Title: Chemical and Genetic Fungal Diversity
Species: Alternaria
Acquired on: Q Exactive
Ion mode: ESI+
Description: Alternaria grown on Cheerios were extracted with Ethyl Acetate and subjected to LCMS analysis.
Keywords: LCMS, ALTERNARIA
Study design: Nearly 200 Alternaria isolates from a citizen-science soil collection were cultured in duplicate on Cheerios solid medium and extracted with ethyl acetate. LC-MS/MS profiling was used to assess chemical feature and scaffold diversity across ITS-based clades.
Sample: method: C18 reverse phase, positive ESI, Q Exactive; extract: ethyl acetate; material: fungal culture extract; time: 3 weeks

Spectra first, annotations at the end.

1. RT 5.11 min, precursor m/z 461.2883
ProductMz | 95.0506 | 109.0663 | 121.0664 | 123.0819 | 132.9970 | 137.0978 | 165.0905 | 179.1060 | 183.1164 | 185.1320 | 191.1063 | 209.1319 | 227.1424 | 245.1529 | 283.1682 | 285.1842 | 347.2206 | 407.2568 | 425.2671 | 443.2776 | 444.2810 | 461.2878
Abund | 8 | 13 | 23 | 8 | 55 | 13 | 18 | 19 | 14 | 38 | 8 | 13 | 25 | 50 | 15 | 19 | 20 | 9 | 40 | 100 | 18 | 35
label | - | - | - | - | - | - | C10H13O2+ | C11H15O2+ | C14H15+ | C14H17+ | C12H15O2+ | C16H17+ | C16H19O+ | C16H21O2+ | C19H23O2+ | C19H25O2+ | C21H31O4+ | C27H35O3+ loss of 3 H2O | C27H37O4+ loss of 2 H2O | C27H39O5+ loss of H2O | - | C27H41O6+ (precursor)
2. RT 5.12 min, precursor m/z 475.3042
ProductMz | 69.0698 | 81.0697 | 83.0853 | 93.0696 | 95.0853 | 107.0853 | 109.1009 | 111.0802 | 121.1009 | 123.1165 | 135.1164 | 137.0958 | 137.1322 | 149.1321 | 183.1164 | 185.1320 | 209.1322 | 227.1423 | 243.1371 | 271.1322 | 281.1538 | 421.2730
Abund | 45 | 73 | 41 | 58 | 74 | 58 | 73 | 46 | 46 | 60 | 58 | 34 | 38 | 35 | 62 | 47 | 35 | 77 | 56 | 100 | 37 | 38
label | C5H9+ | C6H9+ | C6H11+ | C7H9+ | C7H11+ | C8H11+ | C8H13+ | C7H11O+ | - | - | C10H15+ | C9H13O+ | C10H17+ | C11H17+ | C14H15+ | C14H17+ | C16H17+ | C16H19O+ | C16H19O2+ | C17H19O3+ | - | C28H37O3+ loss of 3 H2O
3. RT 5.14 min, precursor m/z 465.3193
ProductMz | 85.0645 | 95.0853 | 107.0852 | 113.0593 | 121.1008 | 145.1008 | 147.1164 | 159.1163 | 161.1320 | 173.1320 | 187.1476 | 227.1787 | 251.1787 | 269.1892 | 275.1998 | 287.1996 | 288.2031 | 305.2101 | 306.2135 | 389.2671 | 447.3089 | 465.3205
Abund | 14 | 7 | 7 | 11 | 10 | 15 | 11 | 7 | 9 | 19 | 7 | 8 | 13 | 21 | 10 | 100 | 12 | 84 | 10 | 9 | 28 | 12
label | C5H9O+ | C7H11+ | C8H11+ | C6H9O2+ | - | C11H13+ | C11H15+ | C12H15+ | C12H17+ | C13H17+ | C14H19+ | C17H23+ | C19H23+ | - | C18H27O2+ | C19H27O2+ | - | C19H29O3+ | - | C24H37O4+ loss of C3H8O2 | C27H43O5+ loss of H2O | C27H45O6+ (precursor)
4. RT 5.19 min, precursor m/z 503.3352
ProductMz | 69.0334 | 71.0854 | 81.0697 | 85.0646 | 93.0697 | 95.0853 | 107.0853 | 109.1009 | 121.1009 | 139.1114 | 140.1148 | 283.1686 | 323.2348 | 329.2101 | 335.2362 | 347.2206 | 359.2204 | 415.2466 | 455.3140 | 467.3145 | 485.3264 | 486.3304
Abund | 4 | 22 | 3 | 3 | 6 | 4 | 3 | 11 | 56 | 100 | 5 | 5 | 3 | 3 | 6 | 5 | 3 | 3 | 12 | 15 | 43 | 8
label | C4H5O+ | C5H11+ | - | - | C7H9+ | - | - | C8H13+ | - | C9H15O+ | - | C19H23O2+ | - | - | - | C21H31O4+ | - | - | C29H43O4+ loss of CH4O2 | C30H43O4+ loss of 2 H2O | C30H45O5+ loss of H2O | -
5. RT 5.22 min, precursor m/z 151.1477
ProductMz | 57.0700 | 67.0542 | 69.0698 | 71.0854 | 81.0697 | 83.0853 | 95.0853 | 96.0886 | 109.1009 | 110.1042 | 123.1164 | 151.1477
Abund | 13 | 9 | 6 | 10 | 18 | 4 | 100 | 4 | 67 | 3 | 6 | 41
label | C4H9+ loss of C7H10 | C5H7+ loss of C6H12 | C5H9+ loss of C6H10 | C5H11+ loss of C6H8 | C6H9+ loss of C5H10 | - | C7H11+ loss of C4H8 | - | C8H13+ loss of C3H6 | - | - | C11H19+ (precursor)
6. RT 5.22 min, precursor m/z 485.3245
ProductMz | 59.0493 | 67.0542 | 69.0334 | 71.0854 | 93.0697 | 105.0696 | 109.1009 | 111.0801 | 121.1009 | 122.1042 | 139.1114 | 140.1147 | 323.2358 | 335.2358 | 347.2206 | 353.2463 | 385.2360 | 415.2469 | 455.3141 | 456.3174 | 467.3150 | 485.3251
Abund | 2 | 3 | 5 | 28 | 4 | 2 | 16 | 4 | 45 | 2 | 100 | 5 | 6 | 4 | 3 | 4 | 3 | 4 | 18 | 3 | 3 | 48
label | - | - | C4H5O+ | C5H11+ | - | - | C8H13+ | - | - | - | C9H15O+ | - | C23H31O+ | C24H31O+ | - | - | - | - | C29H43O4+ loss of CH2O | - | - | C30H45O5+ (precursor)
7. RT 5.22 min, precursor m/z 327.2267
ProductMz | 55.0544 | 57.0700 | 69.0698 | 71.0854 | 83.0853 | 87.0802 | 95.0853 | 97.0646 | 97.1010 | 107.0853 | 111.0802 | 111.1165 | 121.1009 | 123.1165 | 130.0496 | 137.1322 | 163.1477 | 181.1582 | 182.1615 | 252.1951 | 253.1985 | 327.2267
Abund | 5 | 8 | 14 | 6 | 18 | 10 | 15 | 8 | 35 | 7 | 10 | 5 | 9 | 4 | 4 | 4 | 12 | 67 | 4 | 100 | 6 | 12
label | C4H7+ | C4H9+ | C5H9+ | C5H11+ | C6H11+ | C5H11O+ | C7H11+ | C6H9O+ | C7H13+ | C8H11+ | C7H11O+ | C8H15+ | - | - | C5H8NO3+ | - | C12H19+ | C12H21O+ | - | C15H26NO2+ loss of C2H5NO2 | - | C17H31N2O4+ (precursor)
8. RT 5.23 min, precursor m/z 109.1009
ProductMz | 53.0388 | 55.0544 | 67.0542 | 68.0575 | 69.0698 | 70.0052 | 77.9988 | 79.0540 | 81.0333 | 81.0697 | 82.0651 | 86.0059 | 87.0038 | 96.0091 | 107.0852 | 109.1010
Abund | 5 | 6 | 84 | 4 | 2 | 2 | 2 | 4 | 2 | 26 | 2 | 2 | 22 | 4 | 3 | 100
label | C4H5+ loss of C4H8 | C4H7+ loss of C4H6 | C5H7+ loss of C3H6 | - | - | - | - | C6H7+ loss of C2H6 | - | C6H9+ loss of C2H4 | - | - | - | - | - | C8H13+ (precursor)
9. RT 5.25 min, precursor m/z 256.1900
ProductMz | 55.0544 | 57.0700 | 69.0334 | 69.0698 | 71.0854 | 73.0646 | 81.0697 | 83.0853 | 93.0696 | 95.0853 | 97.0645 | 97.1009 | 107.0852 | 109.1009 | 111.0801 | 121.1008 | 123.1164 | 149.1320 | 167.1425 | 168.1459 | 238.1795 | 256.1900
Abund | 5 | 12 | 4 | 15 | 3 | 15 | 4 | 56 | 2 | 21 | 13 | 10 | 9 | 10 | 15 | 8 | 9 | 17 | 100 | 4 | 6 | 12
label | C4H7+ | C4H9+ | - | C5H9+ | - | C4H9O+ | C6H9+ | C6H11+ | - | C7H11+ | C6H9O+ | C7H13+ | C8H11+ | C8H13+ | C7H11O+ | - | - | C11H17+ | C11H19O+ loss of C3H7NO2 | - | C14H24NO2+ loss of H2O | C14H26NO3+ (precursor)
10. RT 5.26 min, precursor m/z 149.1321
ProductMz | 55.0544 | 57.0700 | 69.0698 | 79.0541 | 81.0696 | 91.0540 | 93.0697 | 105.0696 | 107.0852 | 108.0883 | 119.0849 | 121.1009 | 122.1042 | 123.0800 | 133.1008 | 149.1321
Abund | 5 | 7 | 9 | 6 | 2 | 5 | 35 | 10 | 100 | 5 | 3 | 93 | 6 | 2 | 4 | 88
label | C4H7+ loss of C7H10 | C4H9+ loss of C7H8 | C5H9+ loss of C6H8 | C6H7+ loss of C5H10 | - | C7H7+ loss of C4H10 | C7H9+ loss of C4H8 | C8H9+ loss of C3H8 | C8H11+ loss of C3H6 | - | - | - | - | - | - | C11H17+ (precursor)
11. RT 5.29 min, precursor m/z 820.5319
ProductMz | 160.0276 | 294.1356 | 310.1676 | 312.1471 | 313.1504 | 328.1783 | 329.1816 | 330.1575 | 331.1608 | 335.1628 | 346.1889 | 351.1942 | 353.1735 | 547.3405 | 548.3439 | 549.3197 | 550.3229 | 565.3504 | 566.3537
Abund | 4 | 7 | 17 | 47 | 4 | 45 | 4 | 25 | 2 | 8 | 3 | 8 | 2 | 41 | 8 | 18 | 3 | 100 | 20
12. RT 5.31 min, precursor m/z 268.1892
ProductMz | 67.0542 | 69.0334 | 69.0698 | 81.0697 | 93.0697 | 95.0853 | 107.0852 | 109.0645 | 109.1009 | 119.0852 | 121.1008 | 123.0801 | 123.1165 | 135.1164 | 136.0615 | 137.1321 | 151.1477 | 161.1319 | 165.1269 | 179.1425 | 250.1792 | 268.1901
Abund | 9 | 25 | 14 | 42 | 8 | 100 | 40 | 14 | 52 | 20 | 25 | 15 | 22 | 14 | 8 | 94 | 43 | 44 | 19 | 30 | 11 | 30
label | C5H7+ | C4H5O+ | C5H9+ | C6H9+ | C7H9+ | C7H11+ | C8H11+ | C7H9O+ | C8H13+ | C9H11+ | - | C8H11O+ | - | C10H15+ | - | C10H17+ | C11H19+ | C12H17+ | C11H17O+ | C12H19O+ loss of C3H7NO2 | C15H24NO2+ loss of H2O | C15H26NO3+ (precursor)

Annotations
1 (461.2883): Ion formula C27H41O6+; adduct and structure open. Likely class: Steroids and steroid derivatives.
2 (475.3042): Ion formula C28H43O6+; adduct and structure open.
3 (465.3193): Ion formula C27H45O6+; adduct and structure open. Likely class: Steroids and steroid derivatives. (p = 1.00)
4 (503.3352): Ion formula C30H47O6+; adduct and structure open. (p = 0.99)
5 (151.1477): Ion formula C11H19+; adduct and structure open.
6 (485.3245): Ion formula C30H45O5+; adduct and structure open.
7 (327.2267): Ion formula C17H31N2O4+; adduct and structure open.
8 (109.1009): Ion formula C8H13+; adduct and structure open. (p = 1.00)
9 (256.1900): Ion formula C14H26NO3+; adduct and structure open.
10 (149.1321): Ion formula C11H17+; adduct and structure open.
11 (820.5319): Unassigned.
12 (268.1892): Ion formula C15H26NO3+; adduct and structure open. (p = 0.99)
